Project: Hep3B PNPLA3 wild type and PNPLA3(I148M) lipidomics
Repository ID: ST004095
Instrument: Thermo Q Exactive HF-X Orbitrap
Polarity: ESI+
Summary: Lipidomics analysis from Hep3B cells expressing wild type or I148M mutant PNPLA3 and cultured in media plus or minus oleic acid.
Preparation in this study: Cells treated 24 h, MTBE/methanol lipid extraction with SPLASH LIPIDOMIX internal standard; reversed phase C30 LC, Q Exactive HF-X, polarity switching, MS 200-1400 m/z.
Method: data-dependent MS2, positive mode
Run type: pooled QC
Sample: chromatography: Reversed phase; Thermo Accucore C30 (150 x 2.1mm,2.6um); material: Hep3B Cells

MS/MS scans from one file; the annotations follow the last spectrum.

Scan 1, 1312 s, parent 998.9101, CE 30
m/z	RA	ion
69.0704	48	C5H9+
81.0702	60	C6H9+
83.0860	60	C6H11+
95.0857	100	C7H11+
97.1013	53	C7H13+
109.1014	46	C8H13+
121.1012	28	C9H13+
123.1167	45	C9H15+
137.1323	29	C10H17+
165.9908	24
247.9738	26
302.7857	92
498.2113	29
542.1097	30
595.6088	29
699.6188	30	C45H81NO4+•
804.1728	28
Scan 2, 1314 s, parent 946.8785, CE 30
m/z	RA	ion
67.0548	23	C5H7+
69.0704	36	C5H9+
71.0860	29	C5H11+
81.0703	63	C6H9+
83.0859	54	C6H11+
85.1016	21	C6H13+
95.0858	100	C7H11+
97.1013	51	C7H13+
109.1013	53	C8H13+
111.1169	18	C8H15+
121.1012	39	C9H13+
123.1168	34	C9H15+
125.1321	16	C9H17+
135.1167	33	C10H15+
137.1324	14	C10H17+
149.1324	18	C11H17+
237.2215	17	C16H29O+
247.2412	16
251.2364	13
265.2521	18
302.7961	55
561.4846	16
575.5021	34
647.5959	69
661.6094	17
673.6091	14
675.6249	40
704.2853	21
Scan 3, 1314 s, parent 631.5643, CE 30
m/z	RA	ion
55.0549	30	C4H7+
57.0705	20	C4H9+
67.0548	40	C5H7+
69.0704	79	C5H9+
71.0860	17	C5H11+
74.9750	13
81.0704	69	C6H9+
83.0859	72	C6H11+
93.0702	18	C7H9+
95.0858	100	C7H11+
97.1014	52	C7H13+
109.1014	31	C8H13+
111.1170	21	C8H15+
121.1012	47	C9H13+
123.1170	20	C9H15+
135.1166	41	C10H15+
149.1322	17	C11H17+
163.1480	18	C12H19+
265.2518	19
302.7828	68
302.8038	33
318.9864	14
364.3703	17
431.6552	16
437.4934	14
Scan 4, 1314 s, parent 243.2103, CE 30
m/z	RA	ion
62.0060	3
81.0702	5	C6H9+ loss of C12H18
95.0857	11	C7H11+ loss of C11H16
107.0855	6	C8H11+ loss of C10H16
108.0411	2
109.1013	6	C8H13+ loss of C10H14
121.1009	5	C9H13+ loss of C9H14
133.1010	7	C10H13+ loss of C8H14
134.9937	2
135.1166	14	C10H15+ loss of C8H12
145.1011	2	C11H13+ loss of C7H14
147.1164	18	C11H15+ loss of C7H12
149.1323	5	C11H17+ loss of C7H10
159.1165	4	C12H15+ loss of C6H12
161.1323	14	C12H17+ loss of C6H10
173.1318	4
177.9560	2
187.1478	7	C14H19+ loss of C4H8
201.1634	2	C15H21+ loss of C3H6
226.1801	4
243.2102	100	C18H27+ precursor
Scan 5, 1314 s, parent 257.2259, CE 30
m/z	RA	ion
61.0884	2
67.9152	2
68.9740	2
70.8841	2
81.0702	7	C6H9+ loss of C13H20
89.0696	2
93.0700	3	C7H9+ loss of C12H20
95.0856	9	C7H11+ loss of C12H18
105.0697	4	C8H9+ loss of C11H20
107.0855	4	C8H11+ loss of C11H18
109.1012	8	C8H13+ loss of C11H16
119.0855	3	C9H11+ loss of C10H18
121.1011	7	C9H13+ loss of C10H16
133.1010	9	C10H13+ loss of C9H16
135.1164	9	C10H15+ loss of C9H14
145.1010	3	C11H13+ loss of C8H16
147.1166	18	C11H15+ loss of C8H14
149.1321	9	C11H17+ loss of C8H12
161.1323	21	C12H17+ loss of C7H12
173.1325	3	C13H17+ loss of C6H12
175.1478	19	C13H19+ loss of C6H10
187.1473	3
201.1632	4
214.7782	3
214.7884	9
215.1273	4
234.9146	3
257.2258	100	C19H29+ precursor

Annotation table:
1 (998.9101): Ion formula C64H120NO6+; adduct and structure open. Class: Glycerolipids.
2 (946.8785): Likely formula C60H112O6 ([M+NH4]+, ion C60H116NO6+). Class: Glycerolipids.
3 (631.5643): Ion formula C41H75O4+; adduct and structure open.
4 (243.2103): Ion formula C18H27+; adduct and structure open.
5 (257.2259): Ion formula C19H29+; adduct and structure open.
Chance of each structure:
- Androstane-3,17-diol, CC12CCC3C(CCC4CC(O)CCC43C)C1CCC2O as [M+H-2H2O]+: 14%
- CC12CCCC1C1CC=C3CC(O)CCC3(C)C1CC2 as [M+H-H2O]+: 9%
- CC12CCCC=C1CCC1C2CCC2(C)C(O)CCC12 as [M+H-H2O]+: 9%
- other: 68%
